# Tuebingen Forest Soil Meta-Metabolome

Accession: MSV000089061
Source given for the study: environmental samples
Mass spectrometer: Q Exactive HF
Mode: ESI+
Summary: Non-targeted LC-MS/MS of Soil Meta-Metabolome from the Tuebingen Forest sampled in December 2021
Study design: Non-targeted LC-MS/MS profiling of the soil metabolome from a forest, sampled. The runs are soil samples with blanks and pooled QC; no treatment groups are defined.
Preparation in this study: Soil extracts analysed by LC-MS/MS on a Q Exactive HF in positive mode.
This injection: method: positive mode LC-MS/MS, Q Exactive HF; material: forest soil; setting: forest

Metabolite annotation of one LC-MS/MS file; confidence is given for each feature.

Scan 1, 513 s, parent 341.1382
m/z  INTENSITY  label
341.1369  254  precursor
323.1268  152
292.1049  149
291.1012  481
279.1021  326  C18H15O3+
263.1057  343
248.0822  174
247.0750  252  C17H11O2+
231.0805  254  C17H11O+
219.0805  175  C16H11O+
189.0905  148  C12H13O2+
187.0755  157  C12H11O2+
137.0596  999  C8H9O2+
74.0970  280
Annotation: Ion formula C20H21O5+; adduct and structure open.

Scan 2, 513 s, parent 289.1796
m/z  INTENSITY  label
289.1790  461  precursor
245.1529  445
227.1430  392  C16H19O+
175.0753  397  C11H11O2+
161.0596  432  C10H9O2+
151.0389  999  C8H7O3+
133.1013  466
123.0441  341  C7H7O2+
121.1012  357
107.0859  534  C8H11+
95.0859  477  C7H11+
95.0496  366  C6H7O+
93.0704  349  C7H9+
81.0704  445  C6H9+
Annotation: Ion formula C18H25O3+; adduct and structure open.

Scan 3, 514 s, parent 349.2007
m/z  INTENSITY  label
349.2006  221  precursor
291.1212  296
285.1837  271
149.0962  236
133.1013  252
121.1014  342
119.0857  228  C9H11+
109.1014  242  C8H13+
107.0858  493  C8H11+
95.0859  273  C7H11+
95.0496  999  C6H7O+
93.0703  337  C7H9+
81.0704  293  C6H9+
74.0970  356
Annotation: Ion formula C20H29O5+; adduct and structure open.

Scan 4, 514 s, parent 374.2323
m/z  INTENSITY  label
315.1949  425
269.1900  985  C19H25O+
253.1950  493  C19H25+
227.1428  441  C16H19O+
151.0391  381  C8H7O3+
149.0959  431
137.0597  358  C8H9O2+
133.1014  373
121.1013  306
119.0859  341  C9H11+
107.0858  408  C8H11+
95.0857  332  C7H11+
81.0703  293  C6H9+
74.0970  999
Annotation: Ion formula C22H32NO4+; adduct and structure open.

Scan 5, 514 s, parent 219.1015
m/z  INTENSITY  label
219.1012  725  precursor
201.0910  391  C13H13O2+
190.0947  130
189.0908  999  C12H13O2+
186.0674  151  C12H10O2+•
175.0741  179
174.0674  491  C11H10O2+•
159.1170  131
159.0805  319  C11H11O+
157.0649  176  C11H9O+
141.0698  218  C11H9+
131.0855  356
129.0700  229  C10H9+
119.0858  132  C9H11+
Annotation: Ion formula C13H15O3+; adduct and structure open.

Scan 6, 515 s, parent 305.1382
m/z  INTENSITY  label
305.1373  789  precursor
215.1429  216  C15H19O+
203.0702  250  C12H11O3+
189.0546  198  C11H9O3+
177.0546  999  C10H9O3+
159.1168  201
145.1009  196
121.1013  224
119.0858  235  C9H11+
107.0857  326  C8H11+
105.0703  203  C8H9+
95.0859  246  C7H11+
93.0702  241  C7H9+
81.0703  229  C6H9+
Annotation: Ion formula C17H21O5+; adduct and structure open.

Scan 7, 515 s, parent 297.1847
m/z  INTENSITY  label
297.1839  848  precursor
253.1939  641
251.1796  722  C19H23+
211.1476  479
209.1322  562  C16H17+
197.1319  438
195.1167  515  C15H15+
171.1166  335  C13H15+
157.1013  416  C12H13+
155.0855  429  C12H11+
145.1012  999
131.0856  415
95.0858  392  C7H11+
81.0704  425  C6H9+
Annotation: Ion formula C20H25O2+; adduct and structure open.

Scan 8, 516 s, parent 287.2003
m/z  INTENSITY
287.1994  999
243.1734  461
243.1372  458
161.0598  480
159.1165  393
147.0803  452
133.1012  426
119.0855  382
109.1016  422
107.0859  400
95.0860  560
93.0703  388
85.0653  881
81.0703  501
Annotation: No annotation.

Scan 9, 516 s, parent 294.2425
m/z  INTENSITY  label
273.0417  801
255.0315  520
251.1791  602
209.1323  461
151.1117  417  C10H15O+
145.1011  607
107.0858  416  C8H11+
107.0494  439  C7H7O+
99.0807  847  C6H11O+
95.0859  574  C7H11+
93.0702  485  C7H9+
81.0704  670  C6H9+
71.0861  999  C5H11+
67.0549  431  C5H7+
Annotation: Ion formula C18H32NO2+; adduct and structure open.
Possible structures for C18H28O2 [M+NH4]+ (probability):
  0.24 octadeca-7,9,11-triene-6,13-dione, CCCCCC(=O)C=CC=CC=CC(=O)CCCCC
  0.76 not listed

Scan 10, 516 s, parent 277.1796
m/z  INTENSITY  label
277.1792  666  precursor
247.0751  627
231.1744  803  C16H23O+
219.0803  552
123.0805  873
121.1012  999
109.1014  725  C8H13+
109.0651  608  C7H9O+
107.0858  570  C8H11+
95.0859  994  C7H11+
93.0703  647  C7H9+
81.0704  957  C6H9+
69.0705  631  C5H9+
67.0549  564  C5H7+
Annotation: Ion formula C17H25O3+; adduct and structure open.
Possible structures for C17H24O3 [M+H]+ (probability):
  0.10 13-Keto-8(14)-Podocarpen-18-oic acid, CC1(C(=O)O)CCCC2(C)C3CCC(=O)C=C3CCC12
  0.90 not listed

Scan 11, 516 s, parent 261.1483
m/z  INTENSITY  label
261.1488  999  precursor
217.1222  307  C14H17O2+
215.1428  414  C15H19O+
173.1323  281  C13H17+
171.1166  237  C13H15+
159.1170  266
145.1015  300
133.1013  240
119.0855  274  C9H11+
107.0860  324  C8H11+
105.0701  303  C8H9+
95.0859  412  C7H11+
93.0702  313  C7H9+
81.0705  443  C6H9+
Annotation: Ion formula C16H21O3+; adduct and structure open.

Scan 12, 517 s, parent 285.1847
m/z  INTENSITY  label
285.1842  925  precursor
269.1891  334
241.1580  370
211.1116  376  C15H15O+
171.1169  342  C13H15+
159.0805  350  C11H11O+
149.0963  401
147.0802  405
133.1012  385
120.0557  550
107.0858  374  C8H11+
95.0859  502  C7H11+
85.0653  999  C5H9O+
81.0705  385  C6H9+
Annotation: Ion formula C19H25O2+; adduct and structure open.

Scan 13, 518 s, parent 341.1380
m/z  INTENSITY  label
341.1372  303  precursor
323.1281  203  C20H19O4+
309.1108  145
292.1055  190
291.1014  670  C19H15O3+
279.1015  497  C18H15O3+
263.1061  469
248.0823  192
247.0750  340  C17H11O2+
231.0804  304  C17H11O+
219.0805  244  C16H11O+
187.0755  156  C12H11O2+
137.0597  999  C8H9O2+
74.0970  153
Annotation: Ion formula C20H21O5+; adduct and structure open.

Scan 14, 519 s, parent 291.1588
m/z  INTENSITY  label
291.1581  999  precursor
245.1528  572
227.1427  632  C16H19O+
175.1115  548  C12H15O+
159.1165  523
151.0388  550  C8H7O3+
123.0442  606  C7H7O2+
121.1014  653
119.0858  493  C9H11+
107.0859  703  C8H11+
107.0495  699  C7H7O+
95.0859  682  C7H11+
93.0704  540  C7H9+
81.0704  793  C6H9+
Annotation: Ion formula C17H23O4+; adduct and structure open.

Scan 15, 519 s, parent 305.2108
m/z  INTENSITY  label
305.2087  301  precursor
177.1273  999  C12H17O+
177.0545  591  C10H9O3+
151.1117  434  C10H15O+
107.0858  389  C8H11+
105.0701  260  C8H9+
99.0808  259  C6H11O+
95.0859  388  C7H11+
93.0703  347  C7H9+
81.0704  302  C6H9+
79.0547  377  C6H7+
71.0861  391  C5H11+
69.0705  246  C5H9+
67.0548  242  C5H7+
Annotation: Ion formula C19H29O3+; adduct and structure open.

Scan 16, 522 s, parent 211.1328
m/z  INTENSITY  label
211.1327  827  precursor
155.0855  657
154.1226  560
121.1011  627
107.0858  842  C8H11+
99.0443  755  C5H7O2+
95.0859  933  C7H11+
93.0703  999  C7H9+
91.0547  560  C7H7+
81.0704  809  C6H9+
79.0547  671  C6H7+
73.0290  691  C3H5O2+
67.0548  634  C5H7+
57.0342  551  C3H5O+
Annotation: Ion formula C12H19O3+; adduct and structure open.
Possible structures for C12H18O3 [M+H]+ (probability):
  0.12 Jasmonic acid, CCC=CCC1C(=O)CCC1CC(=O)O
  0.88 not listed

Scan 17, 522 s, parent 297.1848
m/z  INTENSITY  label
297.1842  310  precursor
269.1527  135
253.1941  153
251.1796  220  C19H23+
211.1477  135  C16H19+
211.1120  137  C15H15O+
209.1325  145  C16H17+
197.0963  125  C14H13O+
195.1169  188  C15H15+
185.0961  999  C13H13O+
145.1012  383
107.0859  123  C8H11+
95.0859  150  C7H11+
81.0704  210  C6H9+
Annotation: Ion formula C20H25O2+; adduct and structure open.

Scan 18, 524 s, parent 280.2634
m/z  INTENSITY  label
217.1221  709
187.1116  364
121.1015  375
119.0856  394  C9H11+
109.1015  547  C8H13+
107.0859  459  C8H11+
97.0651  350  C6H9O+
95.0860  999  C7H11+
93.0703  405  C7H9+
83.0860  555  C6H11+
81.0704  951  C6H9+
69.0706  736  C5H9+
67.0549  546  C5H7+
55.0549  356  C4H7+
Annotation: Ion formula C18H34NO+; adduct and structure open.

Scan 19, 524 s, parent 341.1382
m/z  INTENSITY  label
341.1358  117  precursor
291.1011  227
279.1005  114
263.1070  132  C18H15O2+
189.0903  145
187.0747  173
175.0753  149  C11H11O2+
151.0390  154  C8H7O3+
137.0597  999  C8H9O2+
107.0859  103  C8H11+
95.0861  110  C7H11+
93.0704  99  C7H9+
81.0704  128  C6H9+
74.0971  306
Annotation: Ion formula C20H21O5+; adduct and structure open.
Possible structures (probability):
  0.23 pinoresinol, COc1cc(C2OCC3C(c4ccc(O)c(OC)c4)OCC23)ccc1O as [M+H-H2O]+
  0.03 COc1cc(C2OCC3C(c4ccc5c(c4)CO5)OCC23)ccc1O as [M+H]+
  0.74 not listed

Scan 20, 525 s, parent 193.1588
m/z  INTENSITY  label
193.1585  872  precursor
170.9730  731
152.0705  353
147.1168  523  C11H15+
141.9703  919
137.0960  999  C9H13O+
135.1169  422  C10H15+
119.0858  385  C9H11+
109.1015  491  C8H13+
107.0858  542  C8H11+
105.0702  367  C8H9+
95.0859  395  C7H11+
93.0703  408  C7H9+
81.0704  349  C6H9+
Annotation: C13H21O+; most likely C13H20O as [M+H]+. No structure assigned.

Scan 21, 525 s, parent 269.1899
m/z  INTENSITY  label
269.1897  835  precursor
227.1430  720  C16H19O+
225.1633  358  C17H21+
213.1272  370  C15H17O+
171.0805  999  C12H11O+
158.1904  747
151.1118  493  C10H15O+
147.0804  439
133.1013  694
109.1015  866  C8H13+
107.0858  489  C8H11+
95.0860  518  C7H11+
93.0704  352  C7H9+
81.0705  551  C6H9+
Annotation: Ion formula C19H25O+; adduct and structure open.

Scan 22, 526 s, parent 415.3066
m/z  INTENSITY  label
133.1014  166
121.1012  179
120.0558  999  C6H6N3+
119.0859  191  C9H11+
109.1016  158  C8H13+
107.0859  233  C8H11+
99.0808  188  C6H11O+
95.0859  320  C7H11+
93.0704  245  C7H9+
81.0704  263  C6H9+
74.0970  962  C4H12N+
71.0862  180  C5H11+
69.0705  158  C5H9+
57.0706  224  C4H9+
Annotation: Formula C24H38N4O2 ([M+H]+), rings plus double bonds: 8. No structure assigned.

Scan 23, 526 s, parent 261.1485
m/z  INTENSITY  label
261.1492  999  precursor
217.1223  292  C14H17O2+
215.1432  391  C15H19O+
159.1165  238
145.1012  223
121.1015  221
119.0857  266  C9H11+
109.1017  325  C8H13+
107.0859  285  C8H11+
105.0703  259  C8H9+
95.0860  516  C7H11+
93.0705  250  C7H9+
81.0704  497  C6H9+
67.0549  291  C5H7+
Annotation: Ion formula C16H21O3+; adduct and structure open.

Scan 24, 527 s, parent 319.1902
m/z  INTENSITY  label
159.1170  515
147.1168  479  C11H15+
145.1011  543
133.1013  615
121.1014  650
119.0856  732  C9H11+
109.1014  956  C8H13+
109.0651  554  C7H9O+
107.0859  999  C8H11+
105.0699  545  C8H9+
95.0859  889  C7H11+
93.0704  727  C7H9+
81.0704  962  C6H9+
67.0549  598  C5H7+
Annotation: Ion formula C19H27O4+; adduct and structure open. This ion alone may not settle the call.

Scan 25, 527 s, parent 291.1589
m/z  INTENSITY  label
291.1585  999  precursor
245.1531  765
227.1429  694  C16H19O+
175.1119  644  C12H15O+
159.1167  567
149.0958  651
133.1012  566
121.1013  695
107.0859  804  C8H11+
107.0494  826  C7H7O+
105.0701  639  C8H9+
95.0860  813  C7H11+
93.0704  687  C7H9+
81.0704  812  C6H9+
Annotation: Ion formula C17H23O4+; adduct and structure open.

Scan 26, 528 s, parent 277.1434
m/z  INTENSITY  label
277.1432  261  precursor
231.1378  999  C15H19O2+
213.1274  421  C15H17O+
203.1430  304  C14H19O+
185.1326  241  C14H17+
121.1013  223
119.0858  231  C9H11+
109.1015  311  C8H13+
107.0858  416  C8H11+
105.0702  216  C8H9+
95.0859  450  C7H11+
93.0704  248  C7H9+
81.0704  541  C6H9+
69.0705  301  C5H9+
Annotation: Ion formula C16H21O4+; adduct and structure open.

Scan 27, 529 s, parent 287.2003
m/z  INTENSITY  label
287.2003  309  precursor
269.1896  435
228.1463  130
227.1428  656  C16H19O+
214.1309  168
213.1273  999  C15H17O+
187.1116  123  C13H15O+
171.0803  745  C12H11O+
161.0597  184  C10H9O2+
133.1012  124
107.0859  131  C8H11+
95.0860  147  C7H11+
81.0704  180  C6H9+
69.0705  161  C5H9+
Annotation: Ion formula C19H27O2+; adduct and structure open.

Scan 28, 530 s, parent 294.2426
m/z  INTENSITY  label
273.0419  741
255.0312  490
251.1784  655
170.1177  474  C9H16NO2+
151.1118  475  C10H15O+
145.1011  618
109.1014  539  C8H13+
107.0859  784  C8H11+
95.0859  688  C7H11+
93.0703  775  C7H9+
81.0704  999  C6H9+
79.0548  461  C6H7+
69.0705  701  C5H9+
67.0549  744  C5H7+
Annotation: Ion formula C18H32NO2+; adduct and structure open.

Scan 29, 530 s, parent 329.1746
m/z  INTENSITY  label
329.1739  500  precursor
285.1844  224
283.1690  186  C19H23O2+
267.1735  147
227.1066  176  C15H15O2+
213.0912  128  C14H13O2+
203.1072  137  C13H15O2+
202.0943  162
201.0909  999  C13H13O2+
187.1115  156  C13H15O+
161.0960  130  C11H13O+
161.0598  158  C10H9O2+
147.0804  130
107.0858  129  C8H11+
Annotation: Ion formula C20H25O4+; adduct and structure open.

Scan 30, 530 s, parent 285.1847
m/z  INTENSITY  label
285.1839  999  precursor
269.1888  334
227.1433  487  C16H19O+
225.1274  350  C16H17O+
213.1272  601  C15H17O+
197.1326  316  C15H17+
171.0804  464  C12H11O+
149.0962  329
147.0805  360
120.0557  572
109.1016  300  C8H13+
107.0857  307  C8H11+
95.0860  442  C7H11+
81.0703  342  C6H9+
Annotation: Ion formula C19H25O2+; adduct and structure open.
